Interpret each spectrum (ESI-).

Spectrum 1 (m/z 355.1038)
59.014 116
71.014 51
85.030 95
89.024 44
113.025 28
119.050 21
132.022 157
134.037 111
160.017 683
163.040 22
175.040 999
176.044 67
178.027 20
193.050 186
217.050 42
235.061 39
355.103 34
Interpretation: Likely formula C16H20O9 ([M-H]-, ion C16H19O9-). (p = 1.00). CE 27.5.
Possible structures for C16H20O9 [M-H]- (probability): COc1cc(C=CC(=O)OC2C(O)OC(CO)C(O)C2O)ccc1O (47%); HY-N2723, COc1cc(C=CC(=O)OCC2OC(O)C(O)C(O)C2O)ccc1O (4%); Feruloyl Hexoside, COc1cc(C=CC(=O)OC2OC(CO)C(O)C(O)C2O)ccc1O (4%); other (45%)
Annotated peaks: 355.103: precursor; 193.050: C10H9O4-; 175.040: C10H7O3-; 134.037: C8H6O2-•; 89.024: C3H5O3-; 85.030: C4H5O2-; 71.014: C3H3O2-; 59.014: C2H3O2-

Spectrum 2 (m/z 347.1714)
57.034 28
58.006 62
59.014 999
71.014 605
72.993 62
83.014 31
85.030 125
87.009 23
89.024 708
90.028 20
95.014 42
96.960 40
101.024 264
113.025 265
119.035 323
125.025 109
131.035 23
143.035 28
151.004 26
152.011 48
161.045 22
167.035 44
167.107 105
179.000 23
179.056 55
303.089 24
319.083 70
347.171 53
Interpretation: Composition C16H27O8-; not identified further. (p = 1.00). CE 27.5.
Annotated peaks: 347.171: precursor; 179.056: C6H11O6-; 167.107: C10H15O2-; 167.035: C8H7O4-; 125.025: C6H5O3-; 119.035: C4H7O4-; 113.025: C5H5O3-; 101.024: C4H5O3-; 95.014: C5H3O2-; 89.024: C3H5O3-; 85.030: C4H5O2-; 72.993: C2HO3-; 71.014: C3H3O2-; 59.014: C2H3O2-

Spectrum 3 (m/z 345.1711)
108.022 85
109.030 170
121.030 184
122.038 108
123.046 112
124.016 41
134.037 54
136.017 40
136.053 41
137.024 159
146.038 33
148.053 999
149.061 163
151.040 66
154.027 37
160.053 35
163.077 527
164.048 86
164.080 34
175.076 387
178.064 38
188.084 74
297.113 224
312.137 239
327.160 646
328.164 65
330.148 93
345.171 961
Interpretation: Likely formula C20H26O5 ([M-H]-, ion C20H25O5-). Likely class: Dibenzylbutane lignans. (p = 1.00). CE 27.5.
Possible structures for C20H26O5 [M-H]- (probability): COc1cc(CC(C)C(C)C(O)c2ccc(O)c(OC)c2)ccc1O (12%); other (88%)
Annotated peaks: 345.171: precursor; 327.160: C20H23O4- loss of H2O; 312.137: C19H20O4-•; 297.113: C18H17O4- loss of C2H8O; 175.076: C11H11O2-; 163.077: C10H11O2-; 151.040: C8H7O3-; 149.061: C9H9O2-; 148.053: C9H8O2-•; 137.024: C7H5O3-; 123.046: C7H7O2-; 122.038: C7H6O2-•; 121.030: C7H5O2-; 109.030: C6H5O2-

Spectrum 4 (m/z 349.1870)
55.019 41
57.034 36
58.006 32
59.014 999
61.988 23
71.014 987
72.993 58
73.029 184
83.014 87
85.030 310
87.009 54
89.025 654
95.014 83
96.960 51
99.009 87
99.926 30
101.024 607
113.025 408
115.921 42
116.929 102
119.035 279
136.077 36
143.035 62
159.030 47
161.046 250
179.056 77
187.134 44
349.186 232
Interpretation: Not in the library, but it fragments like 2-(6-hydroxy-2,6-dimethylocta-2,7-dienoxy)-6-(hydroxymethyl)oxane-3,4,5-triol (C=CC(C)(O)CCC=C(C)COC1OC(CO)C(O)C(O)C1O) offset by +18.0106 = +H2O. That gives C16H29O8-. Suggests water added: a hydrated form, or a less dehydrated ion of the same compound. CE 27.5.
Annotated peaks: 349.186: precursor; 187.134: C10H19O3-; 179.056: C6H11O6-; 161.046: C6H9O5-; 159.030: C6H7O5-; 143.035: C6H7O4-; 119.035: C4H7O4-; 113.025: C5H5O3-; 101.024: C4H5O3-; 99.009: C4H3O3-; 95.014: C5H3O2-; 89.025: C3H5O3-; 87.009: C3H3O3-; 85.030: C4H5O2-; 83.014: C4H3O2-; 73.029: C3H5O2-; 72.993: C2HO3-; 71.014: C3H3O2-; 59.014: C2H3O2-; 57.034: C3H5O-; 55.019: C3H3O-

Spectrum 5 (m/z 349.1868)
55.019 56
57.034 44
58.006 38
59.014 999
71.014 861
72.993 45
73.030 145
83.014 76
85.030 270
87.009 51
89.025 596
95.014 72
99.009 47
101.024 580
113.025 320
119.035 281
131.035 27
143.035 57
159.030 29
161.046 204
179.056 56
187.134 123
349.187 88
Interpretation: Level 3: related to the [M-H]- ion of 2-(6-hydroxy-2,6-dimethylocta-2,7-dienoxy)-6-(hydroxymethyl)oxane-3,4,5-triol, C=CC(C)(O)CCC=C(C)COC1OC(CO)C(O)C(O)C1O, with +H2O (+18.0106 Da). Ion formula C16H29O8-. Reads as water added: a hydrated form, or a less dehydrated ion of the same compound. CE 27.5.
Annotated peaks: 349.187: precursor; 187.134: C10H19O3-; 179.056: C6H11O6-; 161.046: C6H9O5-; 159.030: C6H7O5-; 143.035: C6H7O4-; 131.035: C5H7O4-; 119.035: C4H7O4-; 113.025: C5H5O3-; 101.024: C4H5O3-; 99.009: C4H3O3-; 95.014: C5H3O2-; 89.025: C3H5O3-; 87.009: C3H3O3-; 85.030: C4H5O2-; 83.014: C4H3O2-; 73.030: C3H5O2-; 72.993: C2HO3-; 71.014: C3H3O2-; 59.014: C2H3O2-; 57.034: C3H5O-; 55.019: C3H3O-

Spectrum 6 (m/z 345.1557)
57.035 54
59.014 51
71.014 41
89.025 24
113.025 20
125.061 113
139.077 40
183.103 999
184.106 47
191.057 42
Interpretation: Likely formula C16H26O8 ([M-H]-, ion C16H25O8-). (p = 0.95). CE 27.5.
Annotated peaks: 191.057: C7H11O6-; 183.103: C10H15O3-; 139.077: C8H11O2-; 125.061: C7H9O2-; 71.014: C3H3O2-; 59.014: C2H3O2-; 57.035: C3H5O-

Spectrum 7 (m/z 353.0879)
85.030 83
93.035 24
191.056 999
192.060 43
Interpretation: [M-H]- of Chlorogenic Acid (C16H18O9); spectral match. O=C(C=Cc1ccc(O)c(O)c1)OC1CC(O)(C(=O)O)CC(O)C1O The spectrum does not separate it from 1-Caffeoylquinic acid (O=C(C=Cc1ccc(O)c(O)c1)OC1(C(=O)O)CC(O)C(O)C(O)C1). Compound class: Organic oxygen compounds / Organooxygen compounds. CE 27.5.
Annotated peaks: 191.056: C7H11O6-; 93.035: C6H5O-; 85.030: C4H5O2-

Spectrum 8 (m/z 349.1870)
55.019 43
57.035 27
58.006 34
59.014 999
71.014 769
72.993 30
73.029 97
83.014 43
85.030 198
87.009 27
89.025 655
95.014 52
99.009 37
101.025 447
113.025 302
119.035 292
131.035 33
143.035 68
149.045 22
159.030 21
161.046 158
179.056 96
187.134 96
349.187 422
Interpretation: Level 3: related to the [M-H]- ion of 2-(6-hydroxy-2,6-dimethylocta-2,7-dienoxy)-6-(hydroxymethyl)oxane-3,4,5-triol, C=CC(C)(O)CCC=C(C)COC1OC(CO)C(O)C(O)C1O, with +H2O (+18.0106 Da). That gives C16H29O8-. Probably water added: a hydrated form, or a less dehydrated ion of the same compound; the site is not known. CE 27.5.
Annotated peaks: 349.187: precursor; 187.134: C10H19O3-; 179.056: C6H11O6-; 161.046: C6H9O5-; 159.030: C6H7O5-; 149.045: C5H9O5-; 143.035: C6H7O4-; 131.035: C5H7O4-; 119.035: C4H7O4-; 113.025: C5H5O3-; 101.025: C4H5O3-; 99.009: C4H3O3-; 95.014: C5H3O2-; 89.025: C3H5O3-; 87.009: C3H3O3-; 85.030: C4H5O2-; 83.014: C4H3O2-; 73.029: C3H5O2-; 72.993: C2HO3-; 71.014: C3H3O2-; 59.014: C2H3O2-; 57.035: C3H5O-; 55.019: C3H3O-

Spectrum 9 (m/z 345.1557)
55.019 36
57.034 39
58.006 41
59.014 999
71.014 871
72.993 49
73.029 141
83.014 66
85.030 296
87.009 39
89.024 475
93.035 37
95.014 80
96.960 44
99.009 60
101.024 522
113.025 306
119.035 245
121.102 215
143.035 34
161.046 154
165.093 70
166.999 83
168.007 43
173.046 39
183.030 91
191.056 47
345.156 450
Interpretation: Likely formula C16H26O8 ([M-H]-, ion C16H25O8-). (p = 0.99). CE 27.5.
Annotated peaks: 345.156: precursor; 191.056: C7H11O6-; 183.030: C8H7O5-; 165.093: C10H13O2-; 161.046: C6H9O5-; 121.102: C9H13-; 119.035: C4H7O4-; 113.025: C5H5O3-; 101.024: C4H5O3-; 99.009: C4H3O3-; 95.014: C5H3O2-; 89.024: C3H5O3-; 85.030: C4H5O2-; 83.014: C4H3O2-; 73.029: C3H5O2-; 72.993: C2HO3-; 71.014: C3H3O2-; 59.014: C2H3O2-

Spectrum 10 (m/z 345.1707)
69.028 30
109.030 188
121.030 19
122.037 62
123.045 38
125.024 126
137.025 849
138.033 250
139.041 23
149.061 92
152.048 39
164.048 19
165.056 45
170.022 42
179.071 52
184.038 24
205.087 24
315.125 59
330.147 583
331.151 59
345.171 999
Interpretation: Likely formula C20H26O5 ([M-H]-, ion C20H25O5-). Likely class: Dibenzylbutane lignans. (p = 0.99). CE 27.5.
Annotated peaks: 345.171: precursor; 330.147: C19H22O5-•; 315.125: C18H19O5- loss of C2H6; 179.071: C10H11O3-; 165.056: C9H9O3-; 149.061: C9H9O2-; 138.033: C7H6O3-•; 137.025: C7H5O3-; 125.024: C6H5O3-; 123.045: C7H7O2-; 109.030: C6H5O2-

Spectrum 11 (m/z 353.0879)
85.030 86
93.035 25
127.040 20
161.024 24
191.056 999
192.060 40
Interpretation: Chlorogenic Acid, C16H18O9, [M-H]-, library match (level 2). SMILES O=C(C=Cc1ccc(O)c(O)c1)OC1CC(O)(C(=O)O)CC(O)C1O Could also be 1-Caffeoylquinic acid (O=C(C=Cc1ccc(O)c(O)c1)OC1(C(=O)O)CC(O)C(O)C(O)C1). (Organic oxygen compounds > Organooxygen compounds). CE 27.5.
Annotated peaks: 191.056: C7H11O6-; 161.024: C9H5O3-; 127.040: C6H7O3-; 93.035: C6H5O-; 85.030: C4H5O2-

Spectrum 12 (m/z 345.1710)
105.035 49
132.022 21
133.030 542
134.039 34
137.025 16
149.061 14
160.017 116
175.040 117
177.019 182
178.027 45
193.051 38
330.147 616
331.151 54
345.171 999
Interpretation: Likely formula C20H26O5 ([M-H]-, ion C20H25O5-). (p = 0.98). CE 27.5.
Annotated peaks: 345.171: precursor; 330.147: C19H22O5-•; 193.051: C10H9O4-; 177.019: C9H5O4-; 175.040: C10H7O3-; 133.030: C8H5O2-; 105.035: C7H5O-

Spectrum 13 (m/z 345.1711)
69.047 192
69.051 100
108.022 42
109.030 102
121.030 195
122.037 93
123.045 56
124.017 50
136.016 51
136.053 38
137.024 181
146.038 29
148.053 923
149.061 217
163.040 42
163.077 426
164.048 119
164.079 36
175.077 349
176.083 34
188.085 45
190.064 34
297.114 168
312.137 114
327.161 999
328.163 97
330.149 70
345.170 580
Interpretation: Likely formula C20H26O5 ([M-H]-, ion C20H25O5-). Likely class: Dibenzylbutane lignans. (p = 0.99). CE 27.5.
Possible structures for C20H26O5 [M-H]- (probability): COc1cc(CC(C)C(C)C(O)c2ccc(O)c(OC)c2)ccc1O (12%); other (88%)
Annotated peaks: 345.170: precursor; 327.161: C20H23O4- loss of H2O; 312.137: C19H20O4-•; 297.114: C18H17O4- loss of C2H8O; 175.077: C11H11O2-; 164.048: C9H8O3-•; 163.077: C10H11O2-; 163.040: C9H7O3-; 149.061: C9H9O2-; 148.053: C9H8O2-•; 137.024: C7H5O3-; 123.045: C7H7O2-; 121.030: C7H5O2-; 109.030: C6H5O2-

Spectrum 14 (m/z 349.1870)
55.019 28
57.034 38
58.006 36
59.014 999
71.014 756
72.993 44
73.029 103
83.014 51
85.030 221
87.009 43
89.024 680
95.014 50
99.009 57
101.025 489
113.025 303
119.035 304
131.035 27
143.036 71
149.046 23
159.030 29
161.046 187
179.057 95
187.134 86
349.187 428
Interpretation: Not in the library, but it fragments like 2-(6-hydroxy-2,6-dimethylocta-2,7-dienoxy)-6-(hydroxymethyl)oxane-3,4,5-triol (C=CC(C)(O)CCC=C(C)COC1OC(CO)C(O)C(O)C1O) offset by +18.0106 = +H2O. That gives C16H29O8-. Probably water added: a hydrated form, or a less dehydrated ion of the same compound; the site is not known. CE 27.5.
Annotated peaks: 349.187: precursor; 187.134: C10H19O3-; 179.057: C6H11O6-; 161.046: C6H9O5-; 159.030: C6H7O5-; 149.046: C5H9O5-; 143.036: C6H7O4-; 131.035: C5H7O4-; 119.035: C4H7O4-; 113.025: C5H5O3-; 101.025: C4H5O3-; 99.009: C4H3O3-; 95.014: C5H3O2-; 89.024: C3H5O3-; 87.009: C3H3O3-; 85.030: C4H5O2-; 83.014: C4H3O2-; 73.029: C3H5O2-; 72.993: C2HO3-; 71.014: C3H3O2-; 59.014: C2H3O2-; 57.034: C3H5O-; 55.019: C3H3O-

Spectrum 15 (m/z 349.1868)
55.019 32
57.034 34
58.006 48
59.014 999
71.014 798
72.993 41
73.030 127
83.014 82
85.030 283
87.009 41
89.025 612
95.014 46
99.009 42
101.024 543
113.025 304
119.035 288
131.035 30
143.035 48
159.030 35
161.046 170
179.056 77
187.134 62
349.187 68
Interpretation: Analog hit: 2-(6-hydroxy-2,6-dimethylocta-2,7-dienoxy)-6-(hydroxymethyl)oxane-3,4,5-triol | C=CC(C)(O)CCC=C(C)COC1OC(CO)C(O)C(O)C1O | [M-H]- | delta +18.0106 | +H2O. That gives C16H29O8-. Reads as water added: a hydrated form, or a less dehydrated ion of the same compound. CE 27.5.
Annotated peaks: 349.187: precursor; 187.134: C10H19O3-; 179.056: C6H11O6-; 161.046: C6H9O5-; 159.030: C6H7O5-; 143.035: C6H7O4-; 131.035: C5H7O4-; 119.035: C4H7O4-; 113.025: C5H5O3-; 101.024: C4H5O3-; 99.009: C4H3O3-; 95.014: C5H3O2-; 89.025: C3H5O3-; 87.009: C3H3O3-; 85.030: C4H5O2-; 83.014: C4H3O2-; 73.030: C3H5O2-; 72.993: C2HO3-; 71.014: C3H3O2-; 59.014: C2H3O2-; 57.034: C3H5O-; 55.019: C3H3O-

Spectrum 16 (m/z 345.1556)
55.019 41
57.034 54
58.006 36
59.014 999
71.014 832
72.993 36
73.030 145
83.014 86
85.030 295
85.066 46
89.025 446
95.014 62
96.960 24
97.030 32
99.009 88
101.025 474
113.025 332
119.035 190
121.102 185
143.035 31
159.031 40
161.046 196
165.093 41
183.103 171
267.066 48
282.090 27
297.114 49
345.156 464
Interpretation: Likely formula C16H26O8 ([M-H]-, ion C16H25O8-). (p = 0.99). CE 27.5.
Annotated peaks: 345.156: precursor; 183.103: C10H15O3-; 165.093: C10H13O2-; 161.046: C6H9O5-; 159.031: C6H7O5-; 121.102: C9H13-; 119.035: C4H7O4-; 113.025: C5H5O3-; 101.025: C4H5O3-; 99.009: C4H3O3-; 95.014: C5H3O2-; 89.025: C3H5O3-; 85.066: C5H9O-; 85.030: C4H5O2-; 83.014: C4H3O2-; 73.030: C3H5O2-; 71.014: C3H3O2-; 59.014: C2H3O2-; 57.034: C3H5O-; 55.019: C3H3O-

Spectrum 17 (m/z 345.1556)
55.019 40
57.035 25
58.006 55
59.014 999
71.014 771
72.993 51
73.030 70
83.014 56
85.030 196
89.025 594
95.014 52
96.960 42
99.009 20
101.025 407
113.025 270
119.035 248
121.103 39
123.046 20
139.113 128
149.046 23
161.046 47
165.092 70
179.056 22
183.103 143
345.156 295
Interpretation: Likely formula C16H26O8 ([M-H]-, ion C16H25O8-). (p = 0.99). CE 27.5.
Annotated peaks: 345.156: precursor; 183.103: C10H15O3-; 165.092: C10H13O2-; 161.046: C6H9O5-; 139.113: C9H15O-; 119.035: C4H7O4-; 113.025: C5H5O3-; 101.025: C4H5O3-; 95.014: C5H3O2-; 89.025: C3H5O3-; 85.030: C4H5O2-; 83.014: C4H3O2-; 73.030: C3H5O2-; 72.993: C2HO3-; 71.014: C3H3O2-; 59.014: C2H3O2-; 55.019: C3H3O-

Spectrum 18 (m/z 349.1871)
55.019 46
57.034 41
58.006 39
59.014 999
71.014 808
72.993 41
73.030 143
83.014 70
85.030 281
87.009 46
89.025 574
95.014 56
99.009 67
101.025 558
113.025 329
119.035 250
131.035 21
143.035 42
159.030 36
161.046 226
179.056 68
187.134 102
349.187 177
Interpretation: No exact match. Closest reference: 2-(6-hydroxy-2,6-dimethylocta-2,7-dienoxy)-6-(hydroxymethyl)oxane-3,4,5-triol, C=CC(C)(O)CCC=C(C)COC1OC(CO)C(O)C(O)C1O ([M-H]- 331.1762), shifted by +18.0106 (+H2O). That gives C16H29O8-. Likely change: water added: a hydrated form, or a less dehydrated ion of the same compound. CE 27.5.
Annotated peaks: 349.187: precursor; 187.134: C10H19O3-; 179.056: C6H11O6-; 161.046: C6H9O5-; 159.030: C6H7O5-; 143.035: C6H7O4-; 131.035: C5H7O4-; 119.035: C4H7O4-; 113.025: C5H5O3-; 101.025: C4H5O3-; 99.009: C4H3O3-; 95.014: C5H3O2-; 89.025: C3H5O3-; 87.009: C3H3O3-; 85.030: C4H5O2-; 83.014: C4H3O2-; 73.030: C3H5O2-; 72.993: C2HO3-; 71.014: C3H3O2-; 59.014: C2H3O2-; 57.034: C3H5O-; 55.019: C3H3O-

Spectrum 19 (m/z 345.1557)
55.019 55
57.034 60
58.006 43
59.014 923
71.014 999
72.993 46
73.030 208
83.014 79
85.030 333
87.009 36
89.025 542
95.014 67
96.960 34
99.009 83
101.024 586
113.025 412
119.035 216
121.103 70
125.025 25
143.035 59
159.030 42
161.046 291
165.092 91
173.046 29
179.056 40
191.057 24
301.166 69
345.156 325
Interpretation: Likely formula C16H26O8 ([M-H]-, ion C16H25O8-). (p = 0.99). CE 27.5.
Annotated peaks: 345.156: precursor; 301.166: C15H25O6- loss of CO2; 179.056: C6H11O6-; 165.092: C10H13O2-; 161.046: C6H9O5-; 159.030: C6H7O5-; 143.035: C6H7O4-; 121.103: C9H13-; 119.035: C4H7O4-; 113.025: C5H5O3-; 101.024: C4H5O3-; 99.009: C4H3O3-; 95.014: C5H3O2-; 89.025: C3H5O3-; 85.030: C4H5O2-; 83.014: C4H3O2-; 73.030: C3H5O2-; 72.993: C2HO3-; 71.014: C3H3O2-; 59.014: C2H3O2-; 57.034: C3H5O-; 55.019: C3H3O-

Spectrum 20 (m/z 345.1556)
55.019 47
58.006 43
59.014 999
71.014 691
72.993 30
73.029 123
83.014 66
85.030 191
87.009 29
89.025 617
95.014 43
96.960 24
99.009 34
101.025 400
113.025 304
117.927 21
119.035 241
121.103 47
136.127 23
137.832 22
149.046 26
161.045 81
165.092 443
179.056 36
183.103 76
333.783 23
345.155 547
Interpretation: Likely formula C16H26O8 ([M-H]-, ion C16H25O8-). (p = 0.99). CE 27.5.
Annotated peaks: 345.155: precursor; 183.103: C10H15O3-; 165.092: C10H13O2-; 161.045: C6H9O5-; 121.103: C9H13-; 119.035: C4H7O4-; 113.025: C5H5O3-; 101.025: C4H5O3-; 95.014: C5H3O2-; 89.025: C3H5O3-; 85.030: C4H5O2-; 83.014: C4H3O2-; 73.029: C3H5O2-; 71.014: C3H3O2-; 59.014: C2H3O2-; 55.019: C3H3O-

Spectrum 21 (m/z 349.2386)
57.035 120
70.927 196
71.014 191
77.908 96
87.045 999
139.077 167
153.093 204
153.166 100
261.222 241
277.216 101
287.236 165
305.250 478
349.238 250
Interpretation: Likely formula C21H34O4 ([M-H]-, ion C21H33O4-). (p = 0.96). CE 27.5.
Annotated peaks: 349.238: precursor; 305.250: C20H33O2- loss of CO2; 261.222: C18H29O- loss of C3H4O3; 153.093: C9H13O2-; 139.077: C8H11O2-; 87.045: C4H7O2-; 71.014: C3H3O2-; 57.035: C3H5O-

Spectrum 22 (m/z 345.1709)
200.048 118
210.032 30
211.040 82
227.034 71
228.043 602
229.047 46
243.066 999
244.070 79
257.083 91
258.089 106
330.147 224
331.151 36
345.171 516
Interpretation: Likely formula C20H26O5 ([M-H]-, ion C20H25O5-). (p = 0.97). CE 27.5.
Possible structures for C20H26O5 [M-H]- (probability): COc1cc(C(c2ccc(O)c(OC)c2)C(C)C(C)CO)ccc1O (49%); COc1cc(C(c2ccc(O)c(OC)c2)C(CO)C(C)C)ccc1O (3%); other (48%)
Annotated peaks: 345.171: precursor; 330.147: C19H22O5-•; 257.083: C15H13O4- loss of C5H12O; 243.066: C14H11O4-; 228.043: C13H8O4-•; 200.048: C12H8O3-•

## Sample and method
Species named by the depositors: Schisandra chinensis
Instrument: Q Exactive
Study: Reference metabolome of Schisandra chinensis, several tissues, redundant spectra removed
